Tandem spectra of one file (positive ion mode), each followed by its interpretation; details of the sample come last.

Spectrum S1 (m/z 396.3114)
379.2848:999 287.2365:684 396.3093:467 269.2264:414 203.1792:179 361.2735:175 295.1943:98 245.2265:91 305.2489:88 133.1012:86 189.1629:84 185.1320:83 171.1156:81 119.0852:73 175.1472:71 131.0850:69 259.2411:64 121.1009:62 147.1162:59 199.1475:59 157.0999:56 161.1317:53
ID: Main product ions: 379.2848 C23H39O4+, 361.2735 C23H37O3+, 287.2365 C20H31O+, 269.2264 C20H29+, 245.2265 C18H29+, 203.1792 C15H23+. Ion formula C23H42NO4+; adduct and structure open. Class: Glycerolipids. Elutes at 131 s.

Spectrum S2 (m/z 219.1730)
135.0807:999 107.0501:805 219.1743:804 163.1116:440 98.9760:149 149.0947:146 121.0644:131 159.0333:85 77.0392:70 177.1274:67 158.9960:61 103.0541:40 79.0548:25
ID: Assigned ions: 163.1116 C11H15O+, 135.0807 C9H11O+, 107.0501 C7H7O+. Ion formula C15H23O+; adduct and structure open. Elutes at 64 s.

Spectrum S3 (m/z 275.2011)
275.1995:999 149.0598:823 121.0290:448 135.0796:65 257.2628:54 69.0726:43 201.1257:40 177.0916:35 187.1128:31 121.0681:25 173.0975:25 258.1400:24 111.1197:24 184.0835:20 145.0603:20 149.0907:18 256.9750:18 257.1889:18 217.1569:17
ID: Fragment formulas: 149.0598 C9H9O2+, 121.0290 C7H5O2+. Ion formula C18H27O2+; adduct and structure open. Elutes at 110 s.

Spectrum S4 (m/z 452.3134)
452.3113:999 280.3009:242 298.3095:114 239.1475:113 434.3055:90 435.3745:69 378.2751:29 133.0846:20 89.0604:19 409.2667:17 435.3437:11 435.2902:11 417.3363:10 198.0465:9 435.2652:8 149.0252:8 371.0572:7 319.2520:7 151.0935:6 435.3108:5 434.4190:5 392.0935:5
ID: Fragment formulas: 434.3055 C22H45NO5P+, 298.3095 C19H40NO+, 280.3009 C19H38N+. [M+H]+ of LPE O-17:1, C22H46NO6P. Elutes at 149 s.

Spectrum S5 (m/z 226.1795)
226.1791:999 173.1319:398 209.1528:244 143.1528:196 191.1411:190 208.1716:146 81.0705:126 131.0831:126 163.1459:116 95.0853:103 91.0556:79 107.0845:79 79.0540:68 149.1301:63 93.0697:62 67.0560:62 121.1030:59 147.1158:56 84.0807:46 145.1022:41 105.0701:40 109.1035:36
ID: Fragment formulas: 209.1528 C13H21O2+, 173.1319 C13H17+. Ion formula C13H24NO2+; adduct and structure open. Elutes at 182 s.

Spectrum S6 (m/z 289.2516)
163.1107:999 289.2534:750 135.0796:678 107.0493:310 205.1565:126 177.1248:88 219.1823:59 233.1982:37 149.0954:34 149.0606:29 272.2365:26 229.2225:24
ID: Assigned ions: 163.1107 C11H15O+, 135.0796 C9H11O+, 107.0493 C7H7O+. Ion formula C20H33O+; adduct and structure open. Elutes at 153 s.

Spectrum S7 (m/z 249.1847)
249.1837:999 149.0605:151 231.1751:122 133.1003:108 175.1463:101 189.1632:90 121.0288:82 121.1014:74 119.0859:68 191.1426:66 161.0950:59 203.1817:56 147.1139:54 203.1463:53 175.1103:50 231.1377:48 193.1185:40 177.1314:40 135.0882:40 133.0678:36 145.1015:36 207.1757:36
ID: Fragments: 231.1751 C16H23O+, 149.0605 C9H9O2+. Ion formula C16H25O2+; adduct and structure open. Elutes at 43 s.

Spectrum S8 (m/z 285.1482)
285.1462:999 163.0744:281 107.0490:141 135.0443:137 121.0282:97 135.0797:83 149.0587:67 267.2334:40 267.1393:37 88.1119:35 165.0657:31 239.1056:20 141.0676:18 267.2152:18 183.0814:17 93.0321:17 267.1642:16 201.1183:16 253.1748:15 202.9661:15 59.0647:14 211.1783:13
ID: Fragment formulas: 163.0744 C10H11O2+, 149.0587 C9H9O2+, 135.0797 C9H11O+, 135.0443 C8H7O2+, 121.0282 C7H5O2+, 107.0490 C7H7O+. Ion formula C18H21O3+; adduct and structure open. Elutes at 49 s.

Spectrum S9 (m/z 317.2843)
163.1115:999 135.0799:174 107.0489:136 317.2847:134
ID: Fragments: 163.1115 C11H15O+, 135.0799 C9H11O+, 107.0489 C7H7O+. Tentative composition C22H37O+. Elutes at 199 s.

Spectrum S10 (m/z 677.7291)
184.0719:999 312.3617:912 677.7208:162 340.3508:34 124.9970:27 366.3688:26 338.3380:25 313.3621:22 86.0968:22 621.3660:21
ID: Unknown. Elutes at 325 s.

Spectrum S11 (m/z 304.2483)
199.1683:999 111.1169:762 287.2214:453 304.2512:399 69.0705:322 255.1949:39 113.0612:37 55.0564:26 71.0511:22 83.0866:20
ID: Fragment formulas: 287.2214 C16H31O4+, 199.1683 C12H23O2+, 111.1169 C8H15+, 69.0705 C5H9+. Ion formula C16H34NO4+; adduct and structure open. Elutes at 97 s.

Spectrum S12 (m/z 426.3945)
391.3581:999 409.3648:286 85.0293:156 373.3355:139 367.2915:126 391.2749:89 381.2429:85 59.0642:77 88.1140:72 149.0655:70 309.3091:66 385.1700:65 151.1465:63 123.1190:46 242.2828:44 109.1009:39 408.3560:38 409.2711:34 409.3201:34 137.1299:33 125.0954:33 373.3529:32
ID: Main product ions: 409.3648 C26H49O3+, 391.3581 C26H47O2+, 242.2828 C16H36N+, 85.0293 C4H5O2+. Ion formula C26H52NO3+; adduct and structure open. Elutes at 141 s.

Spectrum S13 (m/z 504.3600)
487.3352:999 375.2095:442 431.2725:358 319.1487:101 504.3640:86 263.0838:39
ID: Ion formula C30H51NO3P+; adduct and structure open. Another ion of the same compound would help confirm this. Elutes at 297 s.

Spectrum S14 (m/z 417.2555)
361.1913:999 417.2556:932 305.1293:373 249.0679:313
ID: Assigned ions: 361.1913 C21H30O3P+, 305.1293 C17H22O3P+, 249.0679 C13H14O3P+. Ion C25H38O3P+, likely [M+H]+ of C25H37O3P; structure open. Class: Benzene and substituted derivatives. Elutes at 279 s.
Structure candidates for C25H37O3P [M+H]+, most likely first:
- 8% CC(C)(C)c1ccc(OP(C)(=O)Oc2ccc(C(C)(C)C)cc2C(C)(C)C)cc1 (in silico)
- 5% Cc1ccc(OP(O)Oc2ccc(C(C)(C)C)cc2C(C)(C)C)c(C(C)(C)C)c1
- 4% Cc1cc(C(C)(C)C)ccc1OP(O)Oc1ccc(C(C)(C)C)cc1C(C)(C)C
- 83% none of these

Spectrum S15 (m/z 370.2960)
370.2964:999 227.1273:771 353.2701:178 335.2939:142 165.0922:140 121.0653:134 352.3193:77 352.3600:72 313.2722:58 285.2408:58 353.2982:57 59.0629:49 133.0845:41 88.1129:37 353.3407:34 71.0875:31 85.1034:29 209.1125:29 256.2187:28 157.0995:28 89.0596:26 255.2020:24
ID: Fragment formulas: 353.2701 C21H37O4+, 313.2722 C19H37O3+, 227.1273 C12H19O4+, 121.0653 C8H9O+. Ion formula C21H40NO4+; adduct and structure open. Elutes at 95 s.
Structure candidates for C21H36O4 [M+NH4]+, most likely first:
- 8% 2-[2-[2-(4-nonylphenoxy)ethoxy]ethoxy]ethanol, CCCCCCCCCc1ccc(OCCOCCOCCO)cc1
- 7% CCCCCCC(C)(C)c1ccc(OCCOCCOCCO)cc1
- 85% none of these

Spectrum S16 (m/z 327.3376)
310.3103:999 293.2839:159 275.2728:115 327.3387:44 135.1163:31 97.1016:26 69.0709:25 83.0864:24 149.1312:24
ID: Ion C20H43N2O+, likely [M+H]+ of C20H42N2O; structure open. Elutes at 215 s.

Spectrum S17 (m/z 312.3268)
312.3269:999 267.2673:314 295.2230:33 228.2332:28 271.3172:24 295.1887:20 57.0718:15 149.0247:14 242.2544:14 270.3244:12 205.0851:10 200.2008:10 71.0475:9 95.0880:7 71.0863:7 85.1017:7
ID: Peaks explained: 267.2673 C18H35O+, 228.2332 C14H30NO+. Ion formula C20H42NO+; adduct and structure open. Elutes at 202 s.

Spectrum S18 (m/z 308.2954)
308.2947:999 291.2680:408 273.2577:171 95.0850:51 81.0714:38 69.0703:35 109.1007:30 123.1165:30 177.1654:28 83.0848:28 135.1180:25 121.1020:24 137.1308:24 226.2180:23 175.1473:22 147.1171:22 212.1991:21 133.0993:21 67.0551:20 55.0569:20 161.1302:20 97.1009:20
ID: Main product ions: 291.2680 C20H35O+, 273.2577 C20H33+, 123.1165 C9H15+, 109.1007 C8H13+, 95.0850 C7H11+, 69.0703 C5H9+. Ion formula C20H38NO+; adduct and structure open. Elutes at 176 s.

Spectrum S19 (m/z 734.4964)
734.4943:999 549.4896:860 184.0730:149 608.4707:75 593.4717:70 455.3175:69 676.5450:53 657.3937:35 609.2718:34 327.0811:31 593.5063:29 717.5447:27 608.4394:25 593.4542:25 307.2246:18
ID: Assigned ions: 549.4896 C35H65O4+, 184.0730 C5H15NO4P+. Ion formula C38H73NO10P+; adduct and structure open. Class: Glycerophospholipids. Elutes at 310 s.

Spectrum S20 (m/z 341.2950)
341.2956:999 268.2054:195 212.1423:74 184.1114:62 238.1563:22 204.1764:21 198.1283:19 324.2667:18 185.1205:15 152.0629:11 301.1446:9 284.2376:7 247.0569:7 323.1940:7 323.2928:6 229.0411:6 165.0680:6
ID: Fragments: 268.2054 C19H26N+, 212.1423 C15H18N+, 198.1283 C14H16N+, 184.1114 C13H14N+. Ion C23H37N2+, likely [M+H]+ of C23H36N2; structure open. Elutes at 65 s.
Structure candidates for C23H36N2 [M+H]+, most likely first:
- 6% CC1(C)CC=C(c2cc(C3CC(C)(C)NC(C)(C)C3)ccc2N)CC1
- 4% CCCCN=C1C(Nc2c(C(C)C)cccc2C(C)C)=C(C)CC1C
- 90% none of these

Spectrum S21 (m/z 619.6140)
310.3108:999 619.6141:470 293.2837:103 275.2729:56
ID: Fragment formulas: 310.3108 C20H40NO+, 293.2837 C20H37O+, 275.2729 C20H35+. Ion formula C40H79N2O2+; adduct and structure open. Elutes at 216 s.

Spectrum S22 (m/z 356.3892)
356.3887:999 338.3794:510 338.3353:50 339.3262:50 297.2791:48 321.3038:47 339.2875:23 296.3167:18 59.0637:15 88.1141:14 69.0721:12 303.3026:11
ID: Ion C23H50NO+, likely [M+H]+ of C23H49NO; structure open. Elutes at 159 s.
Structure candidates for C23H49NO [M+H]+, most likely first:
- 25% 18-(pentylamino)octadecan-7-ol, CCCCCCC(O)CCCCCCCCCCCNCCCCC
- 4% 1-(icosylamino)propan-2-ol, CCCCCCCCCCCCCCCCCCCCNCC(C)O
- 71% none of these

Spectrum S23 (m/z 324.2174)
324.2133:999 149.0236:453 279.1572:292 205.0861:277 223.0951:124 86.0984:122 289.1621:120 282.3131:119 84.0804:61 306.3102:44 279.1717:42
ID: Main product ions: 279.1572 C16H23O4+, 223.0951 C12H15O4+, 149.0236 C8H5O3+. Ion formula C18H30NO4+; adduct and structure open. Elutes at 266 s.
Structure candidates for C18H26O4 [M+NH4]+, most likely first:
- 9% Dipentyl phthalate, CCCCCOC(=O)c1ccccc1C(=O)OCCCCC
- 5% 1-O-butyl 4-O-hexyl benzene-1,4-dicarboxylate, CCCCCCOC(=O)c1ccc(C(=O)OCCCC)cc1
- 86% none of these

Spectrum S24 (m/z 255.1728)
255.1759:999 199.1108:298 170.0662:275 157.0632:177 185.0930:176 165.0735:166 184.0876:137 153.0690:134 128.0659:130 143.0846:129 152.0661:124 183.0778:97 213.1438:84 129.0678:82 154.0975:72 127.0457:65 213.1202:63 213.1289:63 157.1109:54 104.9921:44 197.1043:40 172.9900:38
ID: No confident match or formula. Elutes at 174 s.

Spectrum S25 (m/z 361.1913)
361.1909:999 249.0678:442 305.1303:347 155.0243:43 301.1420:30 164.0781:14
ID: Fragments: 305.1303 C17H22O3P+, 249.0678 C13H14O3P+. Ion C21H30O3P+, likely [M+H]+ of C21H29O3P; structure open. Class: Benzene and substituted derivatives. Elutes at 279 s.

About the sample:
Organism or sample type: Mus musculus
Run details: time: 24 weeks of age; material: sciatic nerve; strain: C57BL/6; treatment: high-fat diet, diet reversed to control
Dataset: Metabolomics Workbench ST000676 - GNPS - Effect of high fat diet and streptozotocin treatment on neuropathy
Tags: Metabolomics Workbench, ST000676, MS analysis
